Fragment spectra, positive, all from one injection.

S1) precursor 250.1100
76.0217/18%[C2H6NS+ loss of C8H14O4] 91.0542/26%[C7H7+ loss of C3H13NO4S] 109.0647/15%[C7H9O+ loss of C3H11NO3S] 118.0320/21%[C4H8NOS+ loss of C6H12O3] 137.0596/100%[C8H9O2+ loss of C2H11NO2S] 144.0477/26%[C6H10NOS+ loss of C4H10O3] 155.0702/33%[C8H11O3+ loss of C2H9NOS] 173.0807/34%[C8H13O4+ loss of C2H7NS]
204.0689/20%[C8H14NO3S+ loss of C2H6O] 233.0841/53%[C10H17O4S+ loss of NH3]
Call: Ion formula probably C10H20NO4S+. Retention 1.2 min.

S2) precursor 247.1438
60.0812/45%[C3H10N+ protonated trimethylamine] 144.0807/7%[C10H10N+ loss of C4H9NO2] 146.0599/47%[C9H8NO+ loss of C5H11NO] 188.0705/100%[C11H10NO2+ loss of C3H9N] 189.0739/6%
Call: C14H18N2O2, seen as [M+H]+. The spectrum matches Hypaphorine, C[N+](C)(C)C(Cc1c[nH]c2ccccc12)C(=O)[O-] (MSI level 2). Retention 1.2 min.

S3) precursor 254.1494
84.0808/10%[C5H10N+ loss of C7H10N2O3] 110.0712/100%[C5H8N3+ loss of C7H12O3] 149.1071/7% 150.1109/15% 156.0767/81%[C6H10N3O2+ loss of C6H10O] 169.1334/8%[C9H17N2O+ loss of C3H3NO2] 194.0999/15% 208.1443/15%[C11H18N3O+ loss of CH2O2]
209.1281/8%[C11H17N2O2+ loss of CH3NO] 254.1505/27%[precursor]
Call: Level 3: C12H19N3O3 | [M+H]+ | CCCCCC(=O)NC(Cc1c[nH]cn1)C(=O)O or isomer. Retention 1.2 min.

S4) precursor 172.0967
81.0699/17%[C6H9+ loss of C2H5NO3] 84.0809/17%[C5H10N+ loss of C3H4O3] 100.0756/21%[C5H10NO+ loss of C3H4O2] 109.0647/21%[C7H9O+ loss of CH5NO2] 126.0913/91%[C7H12NO+ loss of CH2O2] 127.0752/14%[C7H11O2+ loss of CH3NO] 130.0863/14%[C6H12NO2+ loss of C2H2O] 144.1017/13%[C7H14NO2+ loss of CO]
154.0861/100%[C8H12NO2+ loss of H2O] 172.0967/60%[precursor]
Call: Ion formula C8H14NO3+; adduct and structure open. Retention 1.2 min.

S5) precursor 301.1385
81.0700/15%[C6H9+] 84.0444/37%[C4H6NO+] 85.0284/17%[C4H5O2+] 109.0647/22%[C7H9O+ loss of C6H12N2O5] 129.0657/28%[C5H9N2O2+ loss of C8H12O4] 130.0498/82%[C5H8NO3+ loss of C8H13NO3] 137.0596/100%[C8H9O2+ loss of C5H12N2O4] 147.0763/24%[C5H11N2O3+ loss of C8H10O3]
154.0861/38%[C8H12NO2+ loss of C5H9NO4] 172.0967/20%[C8H14NO3+ loss of C5H7NO3]
Call: Likely formula C13H20N2O6 ([M+H]+, ion C13H21N2O6+). Likely class: Carboxylic acids and derivatives. Retention 1.2 min.

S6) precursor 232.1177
72.0810/38%[C4H10N+ loss of C6H8O5] 102.0549/86%[C4H8NO2+ loss of C6H10O3] 130.0499/56%[C5H8NO3+ loss of C5H10O2] 137.0596/36%[C8H9O2+ loss of C2H9NO3] 148.0604/53%[C5H10NO4+ loss of C5H8O] 154.0862/48%[C8H12NO2+ loss of C2H6O3] 155.0702/100%[C8H11O3+ loss of C2H7NO2] 188.0705/61%
196.1331/31% 215.0914/35%[C10H15O5+ loss of NH3]
Call: Likely formula C10H17NO5 ([M+H]+, ion C10H18NO5+). Retention 1.2 min.
Candidates for C10H17NO5 [M+H]+, with the chance of each: CC(C)CC(=O)NC(CCC(=O)O)C(=O)O (0.11) | something else (0.89)

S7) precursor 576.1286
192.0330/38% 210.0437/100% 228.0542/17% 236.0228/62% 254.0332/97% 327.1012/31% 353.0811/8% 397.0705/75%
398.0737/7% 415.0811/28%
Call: Unknown. Retention 1.3 min.

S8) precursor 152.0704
93.0698/4%[C7H9+ loss of CHNO2] 110.0600/100%[C6H8NO+ loss of C2H2O] 134.0600/7%[C8H8NO+ loss of H2O] 152.0708/11%[precursor]
Call: Ion formula C8H10NO2+; adduct and structure open. Retention 1.3 min.

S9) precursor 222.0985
105.0334/54% 106.0368/7% 147.0440/10% 165.0645/100%[C6H7N5O+•] 166.0724/14%[C6H8N5O+ loss of C3H4O] 194.0921/4% 222.0984/37%[precursor]
Call: Ion formula C9H12N5O2+; adduct and structure open. Retention 1.3 min.

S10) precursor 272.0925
85.0285/25%[C4H5O2+ loss of C6H14NNaO2S] 107.0492/8%[C7H7O+ loss of C3H12NNaO3S] 130.0501/8%[C5H8NO3+ loss of C5H11NaOS] 133.0652/7%[C9H9O+ loss of CH10NNaO3S] 144.0476/7%[C6H10NOS+ loss of C4H9NaO3] 152.0313/9%[C5H7NNaO3+ loss of C5H12OS] 186.0194/29%[C5H9NNaO3S+ loss of C5H10O] 211.1079/8%
213.0217/7% 272.0921/100%[precursor]
Call: Likely formula C10H19NO4S ([M+Na]+, ion C10H19NNaO4S+). Likely class: Carboxylic acids and derivatives. Retention 1.3 min.
Candidates for C10H19NO4S [M+Na]+, with the chance of each: N-acetylfelinine*, CC(=O)NC(CSC(C)(C)CCO)C(=O)O (0.29) | something else (0.71)

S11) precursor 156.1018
57.0703/33%[C4H9+ loss of C4H5NO2] 72.0446/14%[C3H6NO+ loss of C5H8O] 86.0964/16%[C5H12N+ loss of C3H2O2] 100.0392/100%[C4H6NO2+ loss of C4H8] 110.0600/15%[C6H8NO+ loss of C2H6O] 110.0712/33% 114.0662/75% 128.1070/13%[C7H14NO+ loss of CO]
138.0912/27%[C8H12NO+ loss of H2O] 156.1019/92%[precursor]
Call: Ion formula C8H14NO2+; adduct and structure open. Retention 1.4 min.

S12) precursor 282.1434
61.0400/20% 84.0808/15%[C5H10N+ loss of C8H10N2O4] 89.0597/12%[C4H9O2+ loss of C9H11N3O2] 130.0499/9%[C5H8NO3+ loss of C8H12N2O] 134.0963/60%[C9H12N+ loss of C4H8N2O4] 147.0915/37%[C9H11N2+ loss of C4H9NO4] 178.0862/100%[C10H12NO2+ loss of C3H8N2O2] 194.1286/12%[C10H16N3O+ loss of C3H4O3]
247.1076/21%[C13H15N2O3+ loss of H2O + NH3] 265.1176/24%[C13H17N2O4+ loss of NH3]
Call: Likely formula C13H16N2O4 ([M+NH4]+, ion C13H20N3O4+). Retention 1.4 min.

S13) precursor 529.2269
84.0444/12%[C4H6NO+] 91.0541/8%[C7H7+] 129.0657/15%[C5H9N2O2+] 130.0498/100%[C5H8NO3+] 136.0756/14%[C8H10NO+] 147.0763/12%[C5H11N2O3+] 169.0583/6% 248.0903/15%[C11H12N4O3+•]
265.1159/99% 287.0995/62%[C10H15N4O6+]
Call: Ion formula C26H33N4O8+; adduct and structure open. Retention 1.4 min.

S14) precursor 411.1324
94.0651/17%[C6H8N+] 108.0443/34%[C6H6NO+] 124.0392/13%[C6H6NO2+] 124.0868/31%[C6H10N3+] 146.0811/19%[C6H12NO3+] 204.0437/62% 208.0970/9%[C11H14NO3+] 224.0917/16%[C11H14NO4+ loss of C6H9N3O2S]
288.0525/13% 411.1329/100%[precursor]
Call: Likely formula C17H22N4O6S ([M+H]+, ion C17H23N4O6S+). Likely class: Benzene and substituted derivatives. Retention 1.4 min.
Candidates for C17H22N4O6S [M+H]+, with the chance of each: Cc1cc(C)nc(NS(=O)(=O)c2ccc(NC3OCC(O)C(O)C3O)cc2)n1 (in silico) (0.22) | something else (0.78)

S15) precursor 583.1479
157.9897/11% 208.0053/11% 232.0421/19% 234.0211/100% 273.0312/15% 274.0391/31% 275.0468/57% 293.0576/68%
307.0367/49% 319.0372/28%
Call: Unassigned. Retention 1.5 min.

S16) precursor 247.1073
83.0604/9%[C4H7N2+ loss of C9H8O3] 84.0444/97%[C4H6NO+ loss of C9H9NO2] 85.0285/7%[C4H5O2+ loss of C9H10N2O] 91.0542/50%[C7H7+ benzyl/tropylium] 101.0709/6%[C4H9N2O+ loss of C9H6O2] 102.0548/16%[C4H8NO2+ loss of C9H7NO] 129.0657/10%[C5H9N2O2+ loss of C8H6O] 130.0498/100%[C5H8NO3+ (*C(CCC(N)=O)C(=O)O)]
136.0756/98%[C8H10NO+ (*NC(=O)Cc1ccccc1)]
Call: Best structure, with high confidence: Phenylacetylglutamine, NC(=O)CCC(NC(=O)Cc1ccccc1)C(=O)O (C13H16N2O4, [M+H-H2O]+). Retention 1.5 min.
Candidates, with the chance of each: Phenylacetylglutamine, NC(=O)CCC(NC(=O)Cc1ccccc1)C(=O)O as [M+H-H2O]+ (0.90) | Antineoplaston A10, O=C1CCC(NC(=O)Cc2ccccc2)C(=O)N1 as [M+H]+ (0.07) | something else (0.03)

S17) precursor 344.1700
88.0393/52%[C3H6NO2+] 144.0655/100%[C6H10NO3+] 157.0495/11%[C7H9O4+ loss of C9H17NO3] 216.1383/17%[C14H18NO+ loss of C2H8O6] 221.1171/7%[C13H17O3+ loss of C3H9NO4] 262.1433/21%[C15H20NO3+ loss of CH6O4] 280.1536/9%[C15H22NO4+ loss of CH2O2 + H2O] 298.1641/44%[C15H24NO5+ loss of CH2O2]
326.1593/6%[C16H24NO6+ loss of H2O] 344.1704/94%[precursor]
Call: Ion formula C16H26NO7+; adduct and structure open. Retention 1.6 min.

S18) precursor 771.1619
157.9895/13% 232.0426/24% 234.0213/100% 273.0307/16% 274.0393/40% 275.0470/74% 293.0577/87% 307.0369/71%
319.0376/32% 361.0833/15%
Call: Unassigned. Retention 1.6 min.

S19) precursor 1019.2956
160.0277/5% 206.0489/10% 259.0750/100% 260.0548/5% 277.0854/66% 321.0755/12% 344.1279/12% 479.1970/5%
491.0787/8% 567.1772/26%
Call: No annotation. Retention 1.6 min.

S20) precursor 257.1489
84.0808/96%[C5H10N+ loss of C7H11NO4] 126.0913/58%[C7H12NO+ loss of C5H9NO3] 151.1229/23%[C9H15N2+ loss of C3H6O4] 169.1335/100%[C9H17N2O+ loss of C3H4O3] 170.1372/5% 211.1441/85%[C11H19N2O2+ loss of CH2O2] 212.1475/5% 215.1390/17%[C10H19N2O3+ loss of C2H2O]
239.1388/14%[C12H19N2O3+ loss of H2O] 257.1494/12%[precursor]
Call: Ion formula probably C12H21N2O4+. Retention 1.7 min.

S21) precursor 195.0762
106.0651/7%[C7H8N+ loss of C2H3NO3] 110.0600/46%[C6H8NO+ loss of C3H3NO2] 120.0443/6%[C7H6NO+ loss of C2H5NO2] 135.0440/8%[C8H7O2+ loss of CH4N2O] 138.0549/60%[C7H8NO2+ loss of C2H3NO] 149.0709/100%[C8H9N2O+ loss of CH2O2] 150.0746/4% 195.0761/28%[precursor]
Call: Likely formula C9H10N2O3 ([M+H]+, ion C9H11N2O3+). Retention 1.7 min.
Candidates for C9H10N2O3 [M+H]+, with the chance of each: 2-[(6-methylpyridine-2-carbonyl)amino]acetic acid, Cc1cccc(C(=O)NCC(=O)O)n1 (0.12) | Cc1ccnc(C(=O)OC(=O)CN)c1 (0.05) | something else (0.83)

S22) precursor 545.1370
84.0445/17%[C4H6NO+] 122.0269/10%[C3H8NO2S+] 130.0499/100%[C5H8NO3+] 177.0326/12% 199.0712/13%[C8H11N2O4+] 223.0208/10% 255.1013/9% 259.0747/11%
277.0854/11% 317.1121/15%
Call: Likely formula C21H28N4O9S2 ([M+H]+, ion C21H29N4O9S2+). Retention 1.7 min.
Candidates for C21H28N4O9S2 [M+H]+, with the chance of each: NC(CSSCC(NC(=O)CCC(NC(=O)Cc1ccccc1)C(=O)O)C(=O)NCC(=O)O)C(=O)O (in silico) (0.20) | something else (0.80)

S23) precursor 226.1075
55.0183/6%[C3H3O+ loss of C8H13NO3] 69.0702/22%[C5H9+ loss of C6H7NO4] 84.0444/57%[C4H6NO+ loss of C7H10O3] 86.0964/4%[C5H12N+ loss of C6H4O4] 97.0648/14%[C6H9O+ loss of C5H7NO3] 102.0549/14%[C4H8NO2+ loss of C7H8O2] 113.0597/6%[C6H9O2+ loss of C5H7NO2] 114.0663/7%
114.0913/24%[C6H12NO+ loss of C5H4O3] 130.0499/100%[C5H8NO3+ loss of C6H8O]
Call: Ion formula C11H16NO4+; adduct and structure open. Likely class: Carboxylic acids and derivatives. Retention 1.7 min.

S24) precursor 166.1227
84.9597/8% 93.0700/5%[C7H9+ loss of C3H7NO] 96.0443/39%[C5H6NO+ loss of C5H10] 107.0854/7%[C8H11+ loss of C2H5NO] 108.0443/4%[C6H6NO+ loss of C4H10] 120.0807/29%[C8H10N+ loss of C2H6O] 121.0647/7%[C8H9O+ loss of C2H7N] 124.0504/10%
139.0864/7% 166.1226/100%[precursor]
Call: Ion formula C10H16NO+; adduct and structure open. Retention 1.7 min.

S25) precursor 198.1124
72.0810/30%[C4H10N+ loss of C6H6O3] 84.0445/100%[C4H6NO+ loss of C6H10O2] 85.0284/31%[C4H5O2+ loss of C6H11NO] 114.0912/60%[C6H12NO+ loss of C4H4O2] 135.0802/31%[C9H11O+ loss of CH5NO2] 152.0703/44%[C8H10NO2+ loss of C2H6O] 152.0818/32% 152.1068/40%[C9H14NO+ loss of CH2O2]
180.0655/37% 180.1014/34%[C10H14NO2+ loss of H2O]
Call: Likely formula C10H15NO3 ([M+H]+, ion C10H16NO3+). Retention 1.7 min.

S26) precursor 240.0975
61.0401/12% 70.0652/12%[C4H8N+ loss of C6H6N2O4] 89.0597/9%[C4H9O2+ loss of C6H5N3O2] 105.0334/100%[C7H5O+ loss of C3H9N3O3] 114.0662/16%[C4H8N3O+ loss of C6H6O3] 122.0600/7%[C7H8NO+ loss of C3H6N2O3] 180.0655/16%[C9H10NO3+ loss of CH4N2O] 180.1020/8%
194.0932/8%[C9H12N3O2+ loss of CH2O2] 240.0980/18%[precursor]
Call: Ion formula C10H14N3O4+; adduct and structure open. Retention 1.7 min.

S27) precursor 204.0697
60.0448/26%[C2H6NO+ loss of C6H8O2S] 73.0109/47%[C3H5S+ loss of C5H9NO3] 74.0061/13%[C2H4NS+ loss of C6H10O3] 84.9597/22% 99.0262/51%[C5H7S+ loss of C3H7NO3] 130.0499/19%[C5H8NO3+ loss of C3H6S] 145.0317/100%[C6H9O2S+ loss of C2H5NO] 162.0220/15%[C5H8NO3S+ loss of C3H6]
162.0582/16%[C6H12NO2S+ loss of C2H2O] 163.0026/40%
Call: Likely formula C8H13NO3S ([M+H]+, ion C8H14NO3S+). Retention 1.7 min.
Candidates for C8H13NO3S [M+H]+, with the chance of each: 3-acetyl-2-ethyl-1,3-thiazolidine-4-carboxylic acid, CCC1SCC(C(=O)O)N1C(C)=O (0.11) | N-acetyl-S-allylcysteine, C=CCSCC(NC(C)=O)C(=O)O (0.11) | something else (0.78)

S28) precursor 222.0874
61.0400/32% 105.0335/12%[C7H5O+ loss of C3H7N3O2] 132.9695/22% 147.0551/100%[C8H7N2O+ loss of C2H5NO2] 149.9961/14% 163.0023/17% 178.9752/9% 193.0018/10%
194.0925/41%[C9H12N3O2+ loss of CO] 222.0878/20%[precursor]
Call: Ion formula C10H12N3O3+; adduct and structure open. This ion alone may not settle the call. Retention 1.7 min.

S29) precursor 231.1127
137.0596/6%[C8H9O2+ loss of C5H6N2] 158.0963/22%[C11H12N+ loss of C2H3NO2] 168.1017/6% 171.0914/54%[C11H11N2+ loss of C2H4O2] 175.0965/6% 185.1074/8%[C12H13N2+ loss of CH2O2] 188.0704/6%[C11H10NO2+ loss of C2H5N] 213.1021/100%[C13H13N2O+ loss of H2O]
214.1060/8% 231.1127/83%[precursor]
Call: Likely formula C13H14N2O2 ([M+H]+, ion C13H15N2O2+). Retention 1.8 min.

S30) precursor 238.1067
74.0602/19%[C3H8NO+ loss of C9H8O3] 91.0542/27%[C7H7+ loss of C5H9NO4] 102.0549/27%[C4H8NO2+ loss of C8H8O2] 113.0418/21% 114.0661/17% 120.0662/24%[C4H10NO3+ loss of C8H6O] 120.0807/100%[C8H10N+ loss of C4H6O4] 121.0647/49%[C8H9O+ loss of C4H7NO3]
173.0630/39% 220.0968/24%[C12H14NO3+ loss of H2O]
Call: Likely formula C12H15NO4 ([M+H]+, ion C12H16NO4+). Retention 1.8 min.
Candidates for C12H15NO4 [M+H]+, with the chance of each: phenylacetylthreonine, CC(O)C(NC(=O)Cc1ccccc1)C(=O)O (0.13) | something else (0.87)

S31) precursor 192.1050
61.0110/26%[C2H5S+ loss of C6H13NO2] 69.0701/100%[C5H9+ loss of C3H9NO2S] 73.0650/16%[C4H9O+ loss of C4H9NOS] 87.0263/8%[C4H7S+ loss of C4H11NO2] 97.0647/27%[C6H9O+ loss of C2H9NOS] 115.0753/64%[C6H11O2+ loss of C2H7NS] 175.0786/91%[C8H15O2S+ loss of NH3] 176.0818/4%
Call: Ion formula C8H18NO2S+; adduct and structure open. Retention 1.8 min.

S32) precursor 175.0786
61.0110/21%[C2H5S+ loss of C6H10O2] 69.0701/100%[C5H9+ loss of C3H6O2S] 73.0650/17%[C4H9O+ loss of C4H6OS] 87.0263/5%[C4H7S+ loss of C4H8O2] 97.0647/13%[C6H9O+ loss of C2H6OS] 115.0753/13%[C6H11O2+ loss of C2H4S]
Call: Ion formula C8H15O2S+; adduct and structure open. Retention 1.8 min.

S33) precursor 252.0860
74.0238/15%[C2H4NO2+ loss of C10H10O3] 88.0393/57%[C3H6NO2+ loss of C9H8O3] 91.0542/95%[C7H7+ benzyl/tropylium] 116.0342/26%[C4H6NO3+ loss of C8H8O2] 134.0447/100%[C4H8NO4+ (*NC(CC(=O)O)C(=O)O)] 175.1232/5% 177.0543/5% 234.0759/5%[C12H12NO4+ loss of H2O]
Call: Neutral formula C12H13NO5 ([M+H]+); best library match Phenylacetylaspartic acid, SMILES O=C(O)CC(NC(=O)Cc1ccccc1)C(=O)O. Isomers are not excluded. Retention 1.8 min.

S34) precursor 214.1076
61.0400/39% 72.0810/62%[C4H10N+ loss of C6H6O4] 83.0856/66%[C6H11+ loss of C4H5NO4] 107.0491/77%[C7H7O+ loss of C3H9NO3] 111.0802/38%[C7H11O+ loss of C3H5NO3] 154.0646/36% 155.1176/49% 168.0803/77%
168.1017/68%[C9H14NO2+ loss of CH2O2] 175.0965/100%[C8H15O4+ loss of C2HN]
Call: Ion formula C10H16NO4+; adduct and structure open. Retention 1.8 min.
Candidates for C10H17NO5 [M+H-H2O]+, with the chance of each: Suberyl glycine, O=C(O)CCCCCCC(=O)NCC(=O)O (0.30) | something else (0.70)

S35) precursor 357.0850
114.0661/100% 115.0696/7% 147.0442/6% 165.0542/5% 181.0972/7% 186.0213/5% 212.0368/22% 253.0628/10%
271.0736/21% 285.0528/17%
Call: Unassigned. Retention 1.8 min.

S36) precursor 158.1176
55.0547/16%[C4H7+ loss of C4H9NO2] 69.0701/22%[C5H9+ loss of C3H7NO2] 83.0492/22%[C5H7O+ loss of C3H9NO] 97.0647/49%[C6H9O+ loss of C2H7NO] 98.0600/21%[C5H8NO+ loss of C3H8O] 112.0756/15%[C6H10NO+ loss of C2H6O] 114.0661/21% 116.0705/12%[C5H10NO2+ loss of C3H6]
135.0075/18% 158.1175/100%[precursor]
Call: Ion formula C8H16NO2+; adduct and structure open. Retention 1.8 min.

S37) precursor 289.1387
70.0290/15%[C3H4NO+] 86.0964/100%[C5H12N+] 88.0393/17%[C3H6NO2+] 129.0657/8%[C5H9N2O2+ loss of C7H12O4] 130.0498/46%[C5H8NO3+ loss of C7H13NO3] 131.0485/9%[C9H7O+ loss of C3H14N2O5] 132.1018/34%[C6H14NO2+ loss of C6H7NO4] 158.0448/14%[C6H8NO4+ loss of C6H13NO2]
201.1232/15%[C9H17N2O3+ loss of C3H4O3] 243.1337/9%[C11H19N2O4+ loss of CH2O2]
Call: Likely formula C12H20N2O6 ([M+H]+, ion C12H21N2O6+). Retention 1.9 min.

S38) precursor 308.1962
137.1071/5%[C8H13N2+ loss of C8H13NO3] 157.0760/4%[C10H9N2+ loss of C6H17NO3] 160.1119/5%[C11H14N+ loss of C5H12N2O3] 199.0277/7% 220.1807/6%[C13H22N3+ loss of C3H4O3] 221.1647/13%[C13H21N2O+ loss of C3H5NO2] 262.9894/5% 264.2066/14%[C15H26N3O+ loss of CO2]
266.1859/10%[C14H24N3O2+ loss of C2H2O] 308.1960/100%[precursor]
Call: Ion formula probably C16H26N3O3+. Retention 1.9 min.

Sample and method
Organism or sample type: Homo sapiens
Instrument: Q Exactive
Run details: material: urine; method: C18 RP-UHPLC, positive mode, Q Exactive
Project: IIN - Seed Urine Data
